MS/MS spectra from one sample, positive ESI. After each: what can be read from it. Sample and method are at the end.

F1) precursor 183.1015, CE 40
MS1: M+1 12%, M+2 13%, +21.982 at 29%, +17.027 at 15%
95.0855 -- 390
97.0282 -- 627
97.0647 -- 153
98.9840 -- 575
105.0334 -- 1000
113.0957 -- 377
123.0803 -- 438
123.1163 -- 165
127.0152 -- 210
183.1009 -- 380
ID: Ion formula C10H15O3+; adduct and structure open. tR 17.4 min.

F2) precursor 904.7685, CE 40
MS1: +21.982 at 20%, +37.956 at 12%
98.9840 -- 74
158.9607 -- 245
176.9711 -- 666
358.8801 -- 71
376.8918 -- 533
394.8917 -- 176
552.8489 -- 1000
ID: No confident match or formula. tR 17.5 min.

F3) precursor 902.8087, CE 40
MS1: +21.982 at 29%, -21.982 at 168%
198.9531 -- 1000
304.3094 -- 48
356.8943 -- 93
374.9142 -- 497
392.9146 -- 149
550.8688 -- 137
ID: No confident match or formula. tR 17.6 min.

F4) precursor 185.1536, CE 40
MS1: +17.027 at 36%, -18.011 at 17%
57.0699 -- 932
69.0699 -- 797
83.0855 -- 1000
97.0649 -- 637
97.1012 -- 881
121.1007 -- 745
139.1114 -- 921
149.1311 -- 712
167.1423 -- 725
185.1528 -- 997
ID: Ion C11H21O2+, likely [M+H]+ of C11H20O2; structure open. Likely class: Lactones. tR 17.7 min.
Possible structures (probability): 2-Hexenyl valerate, CCCC=CCOC(=O)CCCC as [M+H]+: 30%; 11-hydroxyundecanoic acid, O=C(O)CCCCCCCCCCO as [M+H-H2O]+: 5%; 2-hexenyl isovalerate, CCCC=CCOC(=O)CC(C)C as [M+H]+: 5%; delta-Undecalactone, CCCCCCC1CCCC(=O)O1 as [M+H]+: 5%; not listed: 55%

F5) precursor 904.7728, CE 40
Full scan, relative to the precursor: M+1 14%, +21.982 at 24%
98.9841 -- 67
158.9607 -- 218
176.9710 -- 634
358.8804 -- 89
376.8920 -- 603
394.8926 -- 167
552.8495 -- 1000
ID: Unassigned. tR 17.8 min.

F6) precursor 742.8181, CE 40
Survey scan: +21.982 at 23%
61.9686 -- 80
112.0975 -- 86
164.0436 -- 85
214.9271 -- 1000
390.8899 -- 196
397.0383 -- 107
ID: Not annotated. tR 17.9 min.

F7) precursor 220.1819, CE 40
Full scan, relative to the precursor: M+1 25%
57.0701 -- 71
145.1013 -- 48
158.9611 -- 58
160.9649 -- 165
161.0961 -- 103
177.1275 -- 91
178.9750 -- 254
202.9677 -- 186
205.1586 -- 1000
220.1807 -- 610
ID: Unknown. tR 17.9 min.

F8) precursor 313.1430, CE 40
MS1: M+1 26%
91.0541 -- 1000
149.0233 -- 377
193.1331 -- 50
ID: Ion formula C19H21O4+; adduct and structure open. Likely class: Benzene and substituted derivatives. tR 18.0 min.

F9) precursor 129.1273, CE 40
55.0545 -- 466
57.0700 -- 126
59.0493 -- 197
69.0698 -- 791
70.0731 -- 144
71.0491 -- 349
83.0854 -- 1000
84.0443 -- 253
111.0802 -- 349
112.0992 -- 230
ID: Ion C8H17O+, likely [M+H]+ of C8H16O; structure open. tR 18.0 min.

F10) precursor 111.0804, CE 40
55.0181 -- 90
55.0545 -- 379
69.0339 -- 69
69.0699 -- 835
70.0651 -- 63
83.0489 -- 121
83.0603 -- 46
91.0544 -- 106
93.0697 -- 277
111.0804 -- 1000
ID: Ion formula C7H11O+; adduct and structure open. tR 18.1 min.

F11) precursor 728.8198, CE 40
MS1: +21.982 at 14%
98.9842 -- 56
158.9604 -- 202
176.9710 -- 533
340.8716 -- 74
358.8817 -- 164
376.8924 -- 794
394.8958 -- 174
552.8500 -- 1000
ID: Not annotated. tR 18.4 min.

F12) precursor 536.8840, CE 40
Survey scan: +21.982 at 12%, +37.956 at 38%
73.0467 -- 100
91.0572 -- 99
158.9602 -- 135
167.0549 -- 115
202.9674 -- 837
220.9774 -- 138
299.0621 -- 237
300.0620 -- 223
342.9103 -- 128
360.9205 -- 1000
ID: Unknown. tR 18.5 min.

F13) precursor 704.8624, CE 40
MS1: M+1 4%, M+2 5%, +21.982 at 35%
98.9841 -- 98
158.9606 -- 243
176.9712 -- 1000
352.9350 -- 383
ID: No annotation. tR 18.5 min.

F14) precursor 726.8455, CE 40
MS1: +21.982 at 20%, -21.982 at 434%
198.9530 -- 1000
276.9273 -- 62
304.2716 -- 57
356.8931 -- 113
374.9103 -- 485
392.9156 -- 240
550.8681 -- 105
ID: Unassigned. tR 18.6 min.

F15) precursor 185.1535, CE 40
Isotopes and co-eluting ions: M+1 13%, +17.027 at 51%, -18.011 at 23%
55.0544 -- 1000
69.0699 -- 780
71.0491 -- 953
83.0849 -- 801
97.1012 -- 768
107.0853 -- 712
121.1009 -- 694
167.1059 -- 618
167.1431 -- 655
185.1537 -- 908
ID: Ion formula C11H21O2+; adduct and structure open. tR 18.6 min.

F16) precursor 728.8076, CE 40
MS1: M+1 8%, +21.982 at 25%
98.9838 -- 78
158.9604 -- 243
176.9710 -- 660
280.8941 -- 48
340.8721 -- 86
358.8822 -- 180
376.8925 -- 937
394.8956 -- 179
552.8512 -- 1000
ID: Not annotated. tR 18.7 min.

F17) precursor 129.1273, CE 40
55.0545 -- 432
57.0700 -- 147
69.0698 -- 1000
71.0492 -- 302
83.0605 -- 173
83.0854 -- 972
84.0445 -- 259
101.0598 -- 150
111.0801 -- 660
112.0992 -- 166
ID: Ion C8H17O+, likely [M+H]+ of C8H16O; structure open. tR 18.7 min.

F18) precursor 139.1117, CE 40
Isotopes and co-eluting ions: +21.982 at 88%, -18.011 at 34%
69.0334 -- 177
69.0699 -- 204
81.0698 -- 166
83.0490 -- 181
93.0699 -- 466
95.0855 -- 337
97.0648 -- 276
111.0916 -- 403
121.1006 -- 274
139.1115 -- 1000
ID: Ion formula C9H15O+; adduct and structure open. tR 18.7 min.
Possible structures for C9H14O [M+H]+ (probability): Isophorone, CC1=CC(=O)CC(C)(C)C1: 19%; not listed: 81%

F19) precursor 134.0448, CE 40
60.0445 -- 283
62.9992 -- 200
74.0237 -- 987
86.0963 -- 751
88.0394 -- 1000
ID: [M+H]+ of C4H7NO4: Aspartic acid, NC(CC(=O)O)C(=O)O. Likely class: Carboxylic acids and derivatives. tR 18.8 min.
Possible structures for C4H7NO4 [M+H]+ (probability): Aspartic acid, NC(CC(=O)O)C(=O)O: 95%; not listed: 5%

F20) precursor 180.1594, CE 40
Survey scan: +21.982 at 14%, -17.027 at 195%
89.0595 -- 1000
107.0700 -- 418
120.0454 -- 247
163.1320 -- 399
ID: Ion formula C8H22NO3+; adduct and structure open. tR 18.9 min.

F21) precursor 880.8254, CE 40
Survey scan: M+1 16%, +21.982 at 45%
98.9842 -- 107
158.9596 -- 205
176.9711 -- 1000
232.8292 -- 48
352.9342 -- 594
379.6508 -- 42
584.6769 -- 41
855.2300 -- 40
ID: Not annotated. tR 19.0 min.

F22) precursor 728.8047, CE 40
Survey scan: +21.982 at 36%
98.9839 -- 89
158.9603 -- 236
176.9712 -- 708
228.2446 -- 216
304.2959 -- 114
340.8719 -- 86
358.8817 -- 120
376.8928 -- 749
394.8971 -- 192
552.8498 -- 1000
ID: No annotation. tR 19.1 min.

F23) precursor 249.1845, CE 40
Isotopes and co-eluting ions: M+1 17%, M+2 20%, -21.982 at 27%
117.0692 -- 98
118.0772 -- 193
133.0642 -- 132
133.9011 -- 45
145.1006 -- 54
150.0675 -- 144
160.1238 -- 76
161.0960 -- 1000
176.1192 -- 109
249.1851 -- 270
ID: Ion formula C16H25O2+; adduct and structure open. tR 19.1 min.

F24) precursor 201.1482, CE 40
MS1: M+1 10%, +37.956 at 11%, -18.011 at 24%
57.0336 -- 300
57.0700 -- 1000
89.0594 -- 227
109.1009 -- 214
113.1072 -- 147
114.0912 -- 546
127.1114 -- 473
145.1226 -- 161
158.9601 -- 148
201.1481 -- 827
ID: Ion formula C11H21O3+; adduct and structure open. tR 19.2 min.

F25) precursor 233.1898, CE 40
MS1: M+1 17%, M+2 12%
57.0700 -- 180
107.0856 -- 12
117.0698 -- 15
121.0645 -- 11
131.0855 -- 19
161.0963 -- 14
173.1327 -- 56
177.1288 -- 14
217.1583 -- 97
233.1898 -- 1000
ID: Ion formula C16H25O+; adduct and structure open. May be an in-source fragment. tR 19.3 min.

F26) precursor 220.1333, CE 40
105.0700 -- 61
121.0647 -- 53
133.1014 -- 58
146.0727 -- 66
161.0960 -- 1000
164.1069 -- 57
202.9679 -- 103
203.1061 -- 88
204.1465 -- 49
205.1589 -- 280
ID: Ion formula C13H18NO2+; adduct and structure open. tR 19.3 min.

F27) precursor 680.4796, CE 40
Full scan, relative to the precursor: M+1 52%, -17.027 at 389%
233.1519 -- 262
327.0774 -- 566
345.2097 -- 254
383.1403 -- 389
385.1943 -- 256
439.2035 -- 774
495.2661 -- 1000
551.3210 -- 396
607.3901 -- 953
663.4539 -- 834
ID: Ion formula C42H67NO4P+; adduct and structure open. tR 19.3 min.

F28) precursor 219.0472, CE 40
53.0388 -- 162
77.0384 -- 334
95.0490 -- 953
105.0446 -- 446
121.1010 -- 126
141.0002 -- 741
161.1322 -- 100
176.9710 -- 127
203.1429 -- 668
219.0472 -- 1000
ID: [M+H]+ of C12H10O2S: Diphenylsulfone, O=S(=O)(c1ccccc1)c1ccccc1. Likely class: Benzene and substituted derivatives. tR 19.3 min.
Possible structures for C12H10O2S [M+H]+ (probability): Diphenylsulfone, O=S(=O)(c1ccccc1)c1ccccc1: 91%; not listed: 9%

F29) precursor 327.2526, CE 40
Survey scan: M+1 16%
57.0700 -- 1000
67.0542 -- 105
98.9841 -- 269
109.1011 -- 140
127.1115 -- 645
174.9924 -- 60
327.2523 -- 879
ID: Ion formula C19H35O4+; adduct and structure open. May be an in-source fragment. tR 19.3 min.

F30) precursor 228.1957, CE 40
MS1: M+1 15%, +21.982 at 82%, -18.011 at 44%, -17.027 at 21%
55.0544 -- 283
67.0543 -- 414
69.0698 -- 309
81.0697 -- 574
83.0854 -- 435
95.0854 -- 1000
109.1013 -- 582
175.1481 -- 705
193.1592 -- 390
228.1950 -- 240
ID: Ion formula C13H26NO2+; adduct and structure open. tR 19.4 min.

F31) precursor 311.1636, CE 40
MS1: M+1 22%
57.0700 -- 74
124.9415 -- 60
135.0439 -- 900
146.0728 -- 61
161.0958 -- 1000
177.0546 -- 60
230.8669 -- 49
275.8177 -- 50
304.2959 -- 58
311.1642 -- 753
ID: [M+H]+ of C20H22O3: Avobenzone, COc1ccc(C(=O)CC(=O)c2ccc(C(C)(C)C)cc2)cc1. Likely class: Linear 1,3-diarylpropanoids. tR 19.4 min.
Possible structures for C20H22O3 [M+H]+ (probability): Avobenzone, COc1ccc(C(=O)CC(=O)c2ccc(C(C)(C)C)cc2)cc1: 95%; not listed: 5%

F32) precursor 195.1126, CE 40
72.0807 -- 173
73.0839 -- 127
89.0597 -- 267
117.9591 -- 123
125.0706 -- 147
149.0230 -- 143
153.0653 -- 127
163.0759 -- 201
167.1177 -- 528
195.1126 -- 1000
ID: Ion formula C10H15N2O2+; adduct and structure open. tR 19.4 min.
Possible structures for C10H14N2O2 [M+H]+ (probability): O=C1C2CCCN2C(=O)C2CCCN12: 14%; not listed: 86%

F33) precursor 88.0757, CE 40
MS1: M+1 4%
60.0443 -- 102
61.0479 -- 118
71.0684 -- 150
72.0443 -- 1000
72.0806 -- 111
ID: Ion C4H10NO+, likely [M+H]+ of C4H9NO; structure open. tR 19.6 min.
Possible structures for C4H9NO [M+H]+ (probability): Dimethylacetamide, CC(=O)N(C)C: 29%; Isobutyramide, CC(C)C(N)=O: 17%; 1-nitrosobutane, CCCCN=O: 9%; Butyramide, CCCC(N)=O: 5%; not listed: 40%

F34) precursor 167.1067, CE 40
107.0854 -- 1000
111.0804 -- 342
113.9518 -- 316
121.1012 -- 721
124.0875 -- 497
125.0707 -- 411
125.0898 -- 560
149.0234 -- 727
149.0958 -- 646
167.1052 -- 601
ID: Ion formula C10H15O2+; adduct and structure open. tR 19.6 min.
Possible structures for C10H14O2 [M+H]+ (probability): Nepetalactone, CC1=COC(=O)C2C(C)CCC12: 28%; Idramantone, O=C1C2CC3CC1CC(O)(C3)C2: 16%; C=C(C)C1CC(=O)C2(C)OC2C1: 14%; Oxocamphor, CC1(C)C2CCC1(C=O)C(=O)C2: 13%; not listed: 29%

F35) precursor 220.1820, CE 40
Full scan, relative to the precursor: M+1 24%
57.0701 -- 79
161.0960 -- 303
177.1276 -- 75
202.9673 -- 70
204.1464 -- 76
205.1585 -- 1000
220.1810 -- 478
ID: Unknown. tR 19.8 min.

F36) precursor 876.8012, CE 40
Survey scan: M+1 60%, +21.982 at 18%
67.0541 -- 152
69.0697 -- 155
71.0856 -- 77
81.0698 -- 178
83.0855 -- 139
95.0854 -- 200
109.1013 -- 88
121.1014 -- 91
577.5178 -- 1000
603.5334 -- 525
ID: triacylglycerol; TG 52:2; C55H102O6; [M+NH4]+. Sum composition; the individual chains are not resolved. tR 19.8 min.

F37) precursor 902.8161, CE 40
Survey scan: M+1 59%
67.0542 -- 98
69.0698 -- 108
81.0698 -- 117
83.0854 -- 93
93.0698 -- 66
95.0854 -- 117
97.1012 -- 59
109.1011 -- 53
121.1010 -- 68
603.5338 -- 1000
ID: Lipid: TG 54:3 (C57H104O6, [M+NH4]+). Only the total of carbons and double bonds is known. tR 19.9 min.

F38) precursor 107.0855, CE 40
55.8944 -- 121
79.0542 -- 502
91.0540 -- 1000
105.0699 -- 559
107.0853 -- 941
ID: Ion formula C8H11+; adduct and structure open. tR 20.0 min.
Possible structures for C8H12O [M+H-H2O]+ (probability): 2,5-dimethylcyclohexa-2,4-dien-1-ol, CC1=CC=C(C)C(O)C1: 7%; 1,5-dimethylcyclohexa-2,4-dien-1-ol, CC1=CC=CC(C)(O)C1: 6%; 1,4-dimethylcyclohexa-2,4-dien-1-ol, CC1=CCC(C)(O)C=C1: 5%; not listed: 82%

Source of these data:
MS platform: Thermo Q Exactive HF-X Orbitrap
Method: data-dependent MS/MS, positive mode
Run type: pooled QC
Sample: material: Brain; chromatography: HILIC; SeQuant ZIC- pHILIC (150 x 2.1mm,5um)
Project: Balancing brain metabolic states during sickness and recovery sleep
